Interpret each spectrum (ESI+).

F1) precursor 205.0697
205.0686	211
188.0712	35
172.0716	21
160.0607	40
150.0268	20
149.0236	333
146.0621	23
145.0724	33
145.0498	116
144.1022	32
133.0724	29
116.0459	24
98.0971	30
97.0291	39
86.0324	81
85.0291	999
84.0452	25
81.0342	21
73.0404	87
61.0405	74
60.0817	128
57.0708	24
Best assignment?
The ion is C6H14NaO6+. Likely class: Organooxygen compounds. Possibly formed in the source. Observed at 97 s.
Peaks: 85.0291 = C4H5O2+; 145.0498 = C6H9O4+; 205.0686 = precursor

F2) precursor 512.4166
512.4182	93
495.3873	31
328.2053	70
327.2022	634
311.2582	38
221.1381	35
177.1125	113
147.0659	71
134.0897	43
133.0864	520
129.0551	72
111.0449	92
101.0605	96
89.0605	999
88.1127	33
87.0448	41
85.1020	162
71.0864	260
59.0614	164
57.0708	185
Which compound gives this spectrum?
C26H58NO8+; most likely C26H54O8 as [M+NH4]+. No structure assigned. Likely class: Organooxygen compounds. Observed at 222 s.
Peaks: 57.0708 = C4H9+; 71.0864 = C5H11+; 85.1020 = C6H13+; 87.0448 = C4H7O2+; 89.0605 = C4H9O2+; 101.0605 = C5H9O2+; 111.0449 = C6H7O2+; 129.0551 = C6H9O3+; 133.0864 = C6H13O3+; 147.0659 = C6H11O4+; 177.1125 = C8H17O4+; 327.2022 = C14H31O8+; 512.4182 = precursor
Possible structures for C26H54O8 [M+NH4]+ (probability): Dodecylheptaglycol, CCCCCCCCCCCCOCCOCCOCCOCCOCCOCCOCCO: 30%; CCCCCCCCCCC(C)OCCOCCOCCOCCOCCOCCOCCO (in silico): 5%; not listed: 65%

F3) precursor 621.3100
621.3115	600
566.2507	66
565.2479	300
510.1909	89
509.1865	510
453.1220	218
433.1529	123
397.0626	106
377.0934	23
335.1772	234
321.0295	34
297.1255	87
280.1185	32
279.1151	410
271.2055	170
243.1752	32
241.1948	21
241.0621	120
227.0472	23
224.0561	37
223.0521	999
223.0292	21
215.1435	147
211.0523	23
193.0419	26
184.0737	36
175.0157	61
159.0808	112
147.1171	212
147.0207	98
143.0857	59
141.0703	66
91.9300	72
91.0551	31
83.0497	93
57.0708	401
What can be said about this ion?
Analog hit: Bis (2,4-di-tert-butylphenyl) pentaerythritol diphosphite | CC(C)(C)c1ccc(OP2OCC3(CO2)COP(Oc2ccc(C(C)(C)C)cc2C(C)(C)C)OC3)c(C(C)(C)C)c1 | [M+H]+ | delta +15.9949 | +O. That gives C33H50O7P2 ([M+H]+). The scaffold is a hypothesis. Observed at 401 s.
Peaks: 57.0708 = C4H9+; 83.0497 = C5H7O+; 91.0551 = C7H7+; 141.0703 = C11H9+; 143.0857 = C11H11+; 147.0207 = C5H8O3P+; 147.1171 = C11H15+; 159.0808 = C11H11O+; 175.0157 = C6H8O4P+; 211.0523 = C10H12O3P+; 215.1435 = C15H19O+; 227.0472 = C10H12O4P+; 241.0621 = C11H14O4P+; 243.1752 = C17H23O+; 271.2055 = C19H27O+; 297.1255 = C15H22O4P+; 377.0934 = C15H23O7P2+; 453.1220 = C21H27O7P2+; 509.1865 = C25H35O7P2+; 621.3115 = precursor

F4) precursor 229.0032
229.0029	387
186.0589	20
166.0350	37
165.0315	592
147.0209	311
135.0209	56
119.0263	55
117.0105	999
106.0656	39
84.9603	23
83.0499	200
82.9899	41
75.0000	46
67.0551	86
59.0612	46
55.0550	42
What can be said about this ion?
The ion is C5H11O6P2+. Another ion of the same compound would help confirm this. Observed at 93 s.
Peaks: 55.0550 = C4H7+; 67.0551 = C5H7+; 82.9899 = H4O3P+; 83.0499 = C5H7O+; 135.0209 = C4H8O3P+; 147.0209 = C5H8O3P+; 229.0029 = precursor

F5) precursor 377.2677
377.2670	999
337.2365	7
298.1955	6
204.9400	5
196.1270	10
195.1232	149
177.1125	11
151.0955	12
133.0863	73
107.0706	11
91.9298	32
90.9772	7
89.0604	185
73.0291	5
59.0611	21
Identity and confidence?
[M+Na]+ of MG 18:2, C21H38O4. Another ion of the same compound would help confirm this. Observed at 272 s.
Peaks: 107.0706 = C4H11O3+; 337.2365 = C18H34NaO4+; 377.2670 = precursor

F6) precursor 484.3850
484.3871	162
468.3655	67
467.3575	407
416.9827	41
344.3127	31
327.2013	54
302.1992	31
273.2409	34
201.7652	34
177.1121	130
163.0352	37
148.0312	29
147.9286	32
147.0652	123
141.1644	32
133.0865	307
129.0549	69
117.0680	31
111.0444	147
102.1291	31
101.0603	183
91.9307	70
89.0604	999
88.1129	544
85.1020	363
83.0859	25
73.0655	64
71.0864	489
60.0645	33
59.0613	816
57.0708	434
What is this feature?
The ion is C24H54NO8+. Observed at 179 s.
Peaks: 57.0708 = C4H9+; 71.0864 = C5H11+; 73.0655 = C4H9O+; 85.1020 = C6H13+; 89.0604 = C4H9O2+; 101.0603 = C5H9O2+; 111.0444 = C6H7O2+; 129.0549 = C6H9O3+; 133.0865 = C6H13O3+; 147.0652 = C6H11O4+; 177.1121 = C8H17O4+; 327.2013 = C14H31O8+; 467.3575 = C24H51O8+; 484.3871 = precursor

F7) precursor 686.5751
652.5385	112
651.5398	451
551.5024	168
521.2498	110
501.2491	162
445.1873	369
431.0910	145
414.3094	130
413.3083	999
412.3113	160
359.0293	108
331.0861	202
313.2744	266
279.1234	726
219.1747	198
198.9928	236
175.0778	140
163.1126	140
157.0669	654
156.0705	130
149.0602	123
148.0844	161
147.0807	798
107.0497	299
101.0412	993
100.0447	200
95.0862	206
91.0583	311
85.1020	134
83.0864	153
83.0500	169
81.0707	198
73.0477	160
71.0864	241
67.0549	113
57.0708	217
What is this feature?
Formula only (level 4): ion C43H76NO5+; adduct uncertain. Observed at 316 s.
Peaks: 57.0708 = C4H9+; 67.0549 = C5H7+; 71.0864 = C5H11+; 81.0707 = C6H9+; 83.0500 = C5H7O+; 83.0864 = C6H11+; 85.1020 = C6H13+; 95.0862 = C7H11+; 107.0497 = C7H7O+; 147.0807 = C10H11O+; 149.0602 = C9H9O2+; 157.0669 = C11H9O+; 163.1126 = C11H15O+; 219.1747 = C15H23O+; 279.1234 = C15H19O5+; 313.2744 = C19H37O3+; 412.3113 = C23H42NO5+; 413.3083 = C27H41O3+; 651.5398 = C43H71O4+; 652.5385 = C42H70NO4+

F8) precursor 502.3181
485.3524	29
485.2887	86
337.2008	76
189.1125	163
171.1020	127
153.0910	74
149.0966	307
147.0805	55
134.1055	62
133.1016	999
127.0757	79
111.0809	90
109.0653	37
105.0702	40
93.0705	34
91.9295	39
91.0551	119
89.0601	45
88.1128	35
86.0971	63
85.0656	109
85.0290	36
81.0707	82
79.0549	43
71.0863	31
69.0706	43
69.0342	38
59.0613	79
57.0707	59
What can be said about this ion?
The ion is C29H44NO6+. Observed at 225 s.
Peaks: 57.0707 = C4H9+; 69.0706 = C5H9+; 79.0549 = C6H7+; 81.0707 = C6H9+; 85.0656 = C5H9O+; 91.0551 = C7H7+; 111.0809 = C7H11O+; 127.0757 = C7H11O2+; 133.1016 = C10H13+; 147.0805 = C10H11O+; 149.0966 = C10H13O+; 153.0910 = C9H13O2+; 171.1020 = C9H15O3+; 189.1125 = C9H17O4+; 337.2008 = C19H29O5+

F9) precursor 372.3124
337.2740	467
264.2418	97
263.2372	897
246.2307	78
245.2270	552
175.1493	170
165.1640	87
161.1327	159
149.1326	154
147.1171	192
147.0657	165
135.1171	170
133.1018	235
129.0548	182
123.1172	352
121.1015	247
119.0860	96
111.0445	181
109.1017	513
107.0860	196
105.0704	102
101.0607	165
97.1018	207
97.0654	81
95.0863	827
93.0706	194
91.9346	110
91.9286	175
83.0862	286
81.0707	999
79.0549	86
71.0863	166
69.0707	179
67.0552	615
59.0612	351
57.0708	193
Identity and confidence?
[M+NH4]+ of C21H38O4. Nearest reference: MG 18:2; the fit is partial. Observed at 274 s.
Peaks: 71.0863 = C5H11+; 79.0549 = C6H7+; 81.0707 = C6H9+; 83.0862 = C6H11+; 93.0706 = C7H9+; 95.0863 = C7H11+; 97.0654 = C6H9O+; 97.1018 = C7H13+; 105.0704 = C8H9+; 107.0860 = C8H11+; 109.1017 = C8H13+; 119.0860 = C9H11+; 121.1015 = C9H13+; 123.1172 = C9H15+; 133.1018 = C10H13+; 135.1171 = C10H15+; 147.1171 = C11H15+; 149.1326 = C11H17+; 161.1327 = C12H17+; 165.1640 = C12H21+; 175.1493 = C13H19+; 245.2270 = C18H29+; 263.2372 = C18H31O+; 337.2740 = C21H37O3+

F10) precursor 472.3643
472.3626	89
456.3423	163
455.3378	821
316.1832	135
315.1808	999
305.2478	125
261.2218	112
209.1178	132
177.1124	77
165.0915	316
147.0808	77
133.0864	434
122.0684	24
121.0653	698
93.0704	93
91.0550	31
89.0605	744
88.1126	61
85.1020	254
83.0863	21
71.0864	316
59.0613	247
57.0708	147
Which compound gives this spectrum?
Ion formula probably C26H50NO6+. Observed at 229 s.
Peaks: 57.0708 = C4H9+; 71.0864 = C5H11+; 85.1020 = C6H13+; 93.0704 = C7H9+; 121.0653 = C8H9O+; 147.0808 = C10H11O+; 165.0915 = C10H13O2+; 209.1178 = C12H17O3+; 315.1808 = C16H27O6+; 455.3378 = C26H47O6+; 472.3626 = precursor

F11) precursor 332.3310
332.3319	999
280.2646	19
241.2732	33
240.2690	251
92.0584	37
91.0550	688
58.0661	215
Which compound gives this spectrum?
The ion is C23H42N+. Observed at 194 s.
Peaks: 58.0661 = C3H8N+; 91.0550 = C7H7+; 240.2690 = C16H34N+; 332.3319 = precursor

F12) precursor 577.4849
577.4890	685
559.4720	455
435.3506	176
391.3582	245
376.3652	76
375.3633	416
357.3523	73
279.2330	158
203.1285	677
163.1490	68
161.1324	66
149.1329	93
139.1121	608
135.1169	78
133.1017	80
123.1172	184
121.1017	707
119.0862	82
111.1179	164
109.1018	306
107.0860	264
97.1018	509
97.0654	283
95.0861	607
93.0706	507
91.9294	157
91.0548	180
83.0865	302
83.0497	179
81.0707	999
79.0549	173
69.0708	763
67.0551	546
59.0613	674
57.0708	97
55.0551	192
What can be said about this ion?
The ion is C36H65O5+. Observed at 393 s.
Peaks: 55.0551 = C4H7+; 57.0708 = C4H9+; 67.0551 = C5H7+; 69.0708 = C5H9+; 79.0549 = C6H7+; 81.0707 = C6H9+; 83.0497 = C5H7O+; 83.0865 = C6H11+; 91.0548 = C7H7+; 93.0706 = C7H9+; 95.0861 = C7H11+; 97.0654 = C6H9O+; 97.1018 = C7H13+; 107.0860 = C8H11+; 109.1018 = C8H13+; 111.1179 = C8H15+; 119.0862 = C9H11+; 121.1017 = C9H13+; 123.1172 = C9H15+; 133.1017 = C10H13+; 135.1169 = C10H15+; 139.1121 = C9H15O+; 149.1329 = C11H17+; 161.1324 = C12H17+; 163.1490 = C12H19+; 203.1285 = C10H19O4+; 279.2330 = C18H31O2+; 357.3523 = C26H45+; 375.3633 = C26H47O+; 391.3582 = C26H47O2+; 435.3506 = C27H47O4+; 559.4720 = C36H63O4+; 577.4890 = precursor

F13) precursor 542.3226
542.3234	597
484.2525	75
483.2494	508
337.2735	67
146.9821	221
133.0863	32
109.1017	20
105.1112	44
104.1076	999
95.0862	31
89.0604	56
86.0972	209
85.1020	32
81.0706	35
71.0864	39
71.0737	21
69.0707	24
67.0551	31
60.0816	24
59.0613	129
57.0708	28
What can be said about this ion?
C26H50NNaO7P+; most likely C26H50NO7P as [M+Na]+. No structure assigned. Observed at 198 s.
Peaks: 86.0972 = C5H12N+; 104.1076 = C5H14NO+; 146.9821 = C2H5NaO4P+; 483.2494 = C23H41NaO7P+; 542.3234 = precursor

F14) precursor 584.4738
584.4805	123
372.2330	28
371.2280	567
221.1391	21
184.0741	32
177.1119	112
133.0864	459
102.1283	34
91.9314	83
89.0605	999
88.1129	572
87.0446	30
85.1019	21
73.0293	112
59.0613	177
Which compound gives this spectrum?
The ion is C30H66NO9+. Likely class: Organooxygen compounds. Observed at 283 s.
Peaks: 73.0293 = C3H5O2+; 89.0605 = C4H9O2+; 133.0864 = C6H13O3+; 177.1119 = C8H17O4+; 371.2280 = C16H35O9+; 584.4805 = precursor

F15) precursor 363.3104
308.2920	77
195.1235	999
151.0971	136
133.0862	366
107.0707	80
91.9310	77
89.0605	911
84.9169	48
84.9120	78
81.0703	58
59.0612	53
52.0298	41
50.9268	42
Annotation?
C20H43O5+; most likely C20H42O5 as [M+H]+. No structure assigned. Observed at 243 s.
Peaks: 81.0703 = C6H9+; 107.0707 = C4H11O3+; 151.0971 = C6H15O4+; 195.1235 = C8H19O5+
Possible structures for C20H42O5 [M+H]+ (probability): 3,6,9,12-Tetraoxatetracosan-1-ol, CCCCCCCCCCCCOCCOCCOCCOCCO: 30%; 2-[2-[2-(2-dodecan-2-yloxyethoxy)ethoxy]ethoxy]ethanol, CCCCCCCCCCC(C)OCCOCCOCCOCCO: 8%; not listed: 62%

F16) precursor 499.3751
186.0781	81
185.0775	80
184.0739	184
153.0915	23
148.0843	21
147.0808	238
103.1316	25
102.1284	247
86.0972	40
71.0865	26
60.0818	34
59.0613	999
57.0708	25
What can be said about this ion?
The ion is C27H51N2O6+. Another ion of the same compound would help confirm this. Observed at 215 s.
Peaks: 59.0613 = C2H7N2+; 86.0972 = C5H12N+; 102.1284 = C6H16N+; 147.0808 = C10H11O+; 184.0739 = C9H12O4+•; 186.0781 = C8H12NO4+

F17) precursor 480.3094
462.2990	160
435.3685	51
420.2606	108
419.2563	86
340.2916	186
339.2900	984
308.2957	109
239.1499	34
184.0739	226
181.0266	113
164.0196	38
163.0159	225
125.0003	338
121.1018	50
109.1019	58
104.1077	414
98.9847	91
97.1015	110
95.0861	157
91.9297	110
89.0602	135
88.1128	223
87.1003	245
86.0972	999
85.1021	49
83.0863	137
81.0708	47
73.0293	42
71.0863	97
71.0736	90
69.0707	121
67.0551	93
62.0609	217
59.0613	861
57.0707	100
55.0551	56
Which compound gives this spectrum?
The ion is C23H47NO7P+. Observed at 256 s.
Peaks: 55.0551 = C4H7+; 57.0707 = C4H9+; 62.0609 = C2H8NO+; 67.0551 = C5H7+; 69.0707 = C5H9+; 71.0863 = C5H11+; 73.0293 = C3H5O2+; 81.0708 = C6H9+; 83.0863 = C6H11+; 85.1021 = C6H13+; 86.0972 = C5H12N+; 88.1128 = C5H14N+; 89.0602 = C4H9O2+; 95.0861 = C7H11+; 97.1015 = C7H13+; 98.9847 = H4O4P+; 104.1077 = C5H14NO+; 109.1019 = C8H13+; 121.1018 = C9H13+; 125.0003 = C2H6O4P+; 163.0159 = C5H8O4P+; 181.0266 = C5H10O5P+; 184.0739 = C5H15NO4P+; 308.2957 = C20H38NO+; 339.2900 = C21H39O3+; 419.2563 = C21H40O6P+; 462.2990 = C23H45NO6P+

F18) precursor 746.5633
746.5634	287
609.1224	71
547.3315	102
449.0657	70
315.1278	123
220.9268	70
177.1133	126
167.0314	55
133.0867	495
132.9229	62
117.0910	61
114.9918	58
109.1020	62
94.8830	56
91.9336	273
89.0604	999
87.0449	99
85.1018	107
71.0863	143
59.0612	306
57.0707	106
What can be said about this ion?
C37H80NO13+; most likely C37H76O13 as [M+NH4]+. No structure assigned. Observed at 221 s.
Peaks: 57.0707 = C4H9+; 71.0863 = C5H11+; 85.1018 = C6H13+; 87.0449 = C4H7O2+; 89.0604 = C4H9O2+; 109.1020 = C8H13+; 117.0910 = C6H13O2+; 133.0867 = C6H13O3+; 177.1133 = C8H17O4+; 547.3315 = C24H51O13+; 746.5634 = precursor
Possible structures for C37H76O13 [M+NH4]+ (probability): CCCCCCCCCCCCCOCCOCCOCCOCCOCCOCCOCCOCCOCCOCCOCCOCCO: 49%; CC(C)CCCCCCCCCCOCCOCCOCCOCCOCCOCCOCCOCCOCCOCCOCCOCCO: 5%; not listed: 46%

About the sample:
Source: Homo sapiens
MS platform: Q-Exactive
Preparation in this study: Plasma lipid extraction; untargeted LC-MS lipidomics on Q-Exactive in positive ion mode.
Material: plasma
Clinical group: early-stage lung cancer
Method: positive mode LC-MS, Q-Exactive
Study: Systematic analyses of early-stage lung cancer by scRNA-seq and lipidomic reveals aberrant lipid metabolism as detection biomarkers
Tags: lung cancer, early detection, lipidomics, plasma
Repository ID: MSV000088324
